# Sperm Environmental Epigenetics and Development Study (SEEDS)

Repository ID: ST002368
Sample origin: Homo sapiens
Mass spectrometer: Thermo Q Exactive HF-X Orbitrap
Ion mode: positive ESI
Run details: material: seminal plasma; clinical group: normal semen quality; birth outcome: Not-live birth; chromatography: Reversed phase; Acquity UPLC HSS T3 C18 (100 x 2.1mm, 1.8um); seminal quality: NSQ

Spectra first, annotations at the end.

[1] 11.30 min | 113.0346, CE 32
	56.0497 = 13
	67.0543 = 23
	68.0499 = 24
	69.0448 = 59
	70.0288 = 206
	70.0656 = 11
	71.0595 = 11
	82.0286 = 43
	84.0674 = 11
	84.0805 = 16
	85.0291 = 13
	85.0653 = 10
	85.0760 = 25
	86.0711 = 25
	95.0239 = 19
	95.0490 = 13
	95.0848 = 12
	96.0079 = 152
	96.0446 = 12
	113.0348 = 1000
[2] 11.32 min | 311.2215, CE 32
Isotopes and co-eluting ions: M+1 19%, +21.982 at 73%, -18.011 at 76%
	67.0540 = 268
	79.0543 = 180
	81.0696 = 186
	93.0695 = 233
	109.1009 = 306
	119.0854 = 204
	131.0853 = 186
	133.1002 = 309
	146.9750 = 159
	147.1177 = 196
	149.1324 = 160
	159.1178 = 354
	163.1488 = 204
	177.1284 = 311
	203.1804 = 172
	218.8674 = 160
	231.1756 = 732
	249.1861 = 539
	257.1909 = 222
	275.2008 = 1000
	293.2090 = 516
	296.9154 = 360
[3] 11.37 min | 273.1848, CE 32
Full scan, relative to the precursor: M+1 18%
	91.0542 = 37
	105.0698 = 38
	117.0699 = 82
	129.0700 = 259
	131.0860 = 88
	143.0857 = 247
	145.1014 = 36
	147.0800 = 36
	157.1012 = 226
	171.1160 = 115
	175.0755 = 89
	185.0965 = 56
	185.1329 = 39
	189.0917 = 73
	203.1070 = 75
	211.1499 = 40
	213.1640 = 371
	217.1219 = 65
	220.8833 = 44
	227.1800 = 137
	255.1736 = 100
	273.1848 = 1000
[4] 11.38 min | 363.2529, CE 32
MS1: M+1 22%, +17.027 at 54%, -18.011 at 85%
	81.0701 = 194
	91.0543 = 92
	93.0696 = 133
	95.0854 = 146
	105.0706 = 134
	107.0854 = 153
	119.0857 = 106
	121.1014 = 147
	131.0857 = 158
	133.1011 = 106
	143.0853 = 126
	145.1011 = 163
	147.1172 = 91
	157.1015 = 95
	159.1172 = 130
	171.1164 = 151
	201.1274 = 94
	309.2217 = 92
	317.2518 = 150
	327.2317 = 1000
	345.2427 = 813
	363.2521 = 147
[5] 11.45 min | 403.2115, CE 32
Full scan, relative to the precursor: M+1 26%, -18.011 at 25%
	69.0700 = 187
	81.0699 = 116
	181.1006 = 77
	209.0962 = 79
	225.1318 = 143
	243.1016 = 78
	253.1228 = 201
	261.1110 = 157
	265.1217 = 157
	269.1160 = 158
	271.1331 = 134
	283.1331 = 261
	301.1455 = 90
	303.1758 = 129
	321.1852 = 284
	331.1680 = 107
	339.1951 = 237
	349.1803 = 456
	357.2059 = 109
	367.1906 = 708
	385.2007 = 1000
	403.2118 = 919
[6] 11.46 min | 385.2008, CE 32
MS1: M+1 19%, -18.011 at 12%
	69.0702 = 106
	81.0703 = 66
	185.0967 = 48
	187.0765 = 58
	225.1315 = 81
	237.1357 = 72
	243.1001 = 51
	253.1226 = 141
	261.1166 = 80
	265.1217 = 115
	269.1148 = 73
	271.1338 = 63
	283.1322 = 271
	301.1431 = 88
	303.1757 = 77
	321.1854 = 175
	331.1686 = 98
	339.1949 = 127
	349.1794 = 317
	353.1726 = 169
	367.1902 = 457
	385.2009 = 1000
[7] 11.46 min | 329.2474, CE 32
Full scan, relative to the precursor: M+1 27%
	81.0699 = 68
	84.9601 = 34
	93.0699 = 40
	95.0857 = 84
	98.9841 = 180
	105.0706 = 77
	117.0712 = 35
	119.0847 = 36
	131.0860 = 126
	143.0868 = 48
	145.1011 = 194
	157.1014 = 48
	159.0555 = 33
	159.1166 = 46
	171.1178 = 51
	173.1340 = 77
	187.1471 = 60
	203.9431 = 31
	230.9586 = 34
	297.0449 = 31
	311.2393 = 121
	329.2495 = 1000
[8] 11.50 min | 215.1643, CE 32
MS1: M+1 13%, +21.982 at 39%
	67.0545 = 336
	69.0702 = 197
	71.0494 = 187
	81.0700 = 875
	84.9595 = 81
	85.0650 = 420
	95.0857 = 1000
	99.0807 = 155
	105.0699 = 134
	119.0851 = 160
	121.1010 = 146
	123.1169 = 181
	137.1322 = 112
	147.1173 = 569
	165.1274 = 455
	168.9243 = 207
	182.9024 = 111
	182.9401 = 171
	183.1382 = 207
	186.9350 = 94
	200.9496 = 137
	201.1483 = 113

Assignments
1 (113.0346): Likely formula C4H4N2O2 ([M+H]+, ion C4H5N2O2+).
Possible structures for C4H4N2O2 [M+H]+ (probability): 47% Uracil, O=c1cc[nH]c(=O)[nH]1; 53% not listed
Annotated peaks: 113.0348 precursor; 96.0079 C4H2NO2+ (loss of NH3); 95.0239 C4H3N2O+ (loss of H2O); 70.0288 C3H4NO+ (loss of HNCO); 69.0448 C3H5N2+ (loss of CO2)
2 (311.2215): The ion is C18H31O4+.
Possible structures (probability): 8% 13-F1t-PhytoP, CCCCCC(O)C=CC1C(O)CC(O)C1CCCCC(=O)O as [M+H-H2O]+; 7% CCCCCC(O)C=CC1OC(O)CCC1CCCCC(=O)O as [M+H-H2O]+ (in silico); 4% CCCCCC(O)C=CC1C(O)CC2CC3(CC21)OCCO3 as [M+H]+; 81% not listed
Annotated peaks: 275.2008 C18H27O2+ (loss of 2 H2O); 257.1909 C18H25O+ (loss of 3 H2O); 203.1804 C15H23+; 177.1284 C12H17O+; 163.1488 C12H19+; 159.1178 C12H15+; 149.1324 C11H17+; 147.1177 C11H15+; 131.0853 C10H11+; 119.0854 C9H11+; 109.1009 C8H13+; 93.0695 C7H9+; 81.0696 C6H9+; 79.0543 C6H7+; 67.0540 C5H7+
3 (273.1848): The ion is C18H25O2+.
Annotated peaks: 273.1848 precursor; 255.1736 C18H23O+ (loss of H2O); 227.1800 C17H23+ (loss of CH2O2); 217.1219 C14H17O2+ (loss of C4H8); 213.1640 C16H21+ (loss of C2H4O2); 203.1070 C13H15O2+ (loss of C5H10); 189.0917 C12H13O2+ (loss of C6H12); 185.1329 C14H17+ (loss of C4H8O2); 185.0965 C13H13O+ (loss of C5H12O); 175.0755 C11H11O2+ (loss of C7H14); 171.1160 C13H15+; 157.1012 C12H13+; 147.0800 C10H11O+; 145.1014 C11H13+; 143.0857 C11H11+; 131.0860 C10H11+; 129.0700 C10H9+; 117.0699 C9H9+; 105.0698 C8H9+; 91.0542 C7H7+
4 (363.2529): The ion is C22H35O4+.
Annotated peaks: 363.2521 precursor; 345.2427 C22H33O3+ (loss of H2O); 327.2317 C22H31O2+ (loss of 2 H2O); 309.2217 C22H29O+ (loss of 3 H2O); 201.1274 C14H17O+; 171.1164 C13H15+; 159.1172 C12H15+; 157.1015 C12H13+; 147.1172 C11H15+; 145.1011 C11H13+; 143.0853 C11H11+; 133.1011 C10H13+; 131.0857 C10H11+; 121.1014 C9H13+; 119.0857 C9H11+; 107.0854 C8H11+; 105.0706 C8H9+; 95.0854 C7H11+; 93.0696 C7H9+; 91.0543 C7H7+; 81.0701 C6H9+
5 (403.2115): The ion is C23H31O6+. Confidence 0.99.
Annotated peaks: 403.2118 precursor; 385.2007 C23H29O5+ (loss of H2O); 367.1906 C23H27O4+ (loss of 2 H2O); 357.2059 C22H29O4+ (loss of CH2O2); 349.1803 C23H25O3+ (loss of 3 H2O); 339.1951 C22H27O3+ (loss of CH2O2 + H2O); 321.1852 C22H25O2+ (loss of CH6O4); 283.1331 C18H19O3+; 271.1331 C17H19O3+; 253.1228 C17H17O2+; 243.1016 C15H15O3+; 209.0962 C15H13O+; 181.1006 C14H13+; 81.0699 C6H9+; 69.0700 C5H9+
6 (385.2008): The ion is C23H29O5+. Confidence 0.96.
Annotated peaks: 385.2009 precursor; 367.1902 C23H27O4+ (loss of H2O); 349.1794 C23H25O3+ (loss of 2 H2O); 339.1949 C22H27O3+ (loss of CH2O2); 331.1686 C23H23O2+ (loss of 3 H2O); 321.1854 C22H25O2+ (loss of CH2O2 + H2O); 303.1757 C22H23O+ (loss of CH6O4); 301.1431 C18H21O4+ (loss of C5H8O); 283.1322 C18H19O3+; 271.1338 C17H19O3+; 265.1217 C18H17O2+; 253.1226 C17H17O2+; 187.0765 C12H11O2+; 185.0967 C13H13O+; 81.0703 C6H9+; 69.0702 C5H9+
7 (329.2474): The ion is C22H33O2+. Confidence 1.00.
Annotated peaks: 329.2495 precursor; 171.1178 C13H15+; 159.1166 C12H15+; 157.1014 C12H13+; 145.1011 C11H13+; 131.0860 C10H11+; 119.0847 C9H11+; 105.0706 C8H9+; 95.0857 C7H11+; 93.0699 C7H9+; 81.0699 C6H9+
8 (215.1643): Likely formula C12H22O3 ([M+H]+, ion C12H23O3+). Confidence 0.98.
Annotated peaks: 201.1483 C11H21O3+ (loss of CH2); 183.1382 C11H19O2+ (loss of CH4O); 165.1274 C11H17O+ (loss of CH6O2); 147.1173 C11H15+ (loss of CH8O3); 137.1322 C10H17+ (loss of C2H6O3); 123.1169 C9H15+ (loss of C3H8O3); 121.1010 C9H13+ (loss of C3H10O3); 119.0851 C9H11+ (loss of C3H12O3); 105.0699 C8H9+; 99.0807 C6H11O+; 95.0857 C7H11+; 85.0650 C5H9O+; 81.0700 C6H9+; 71.0494 C4H7O+; 69.0702 C5H9+; 67.0545 C5H7+
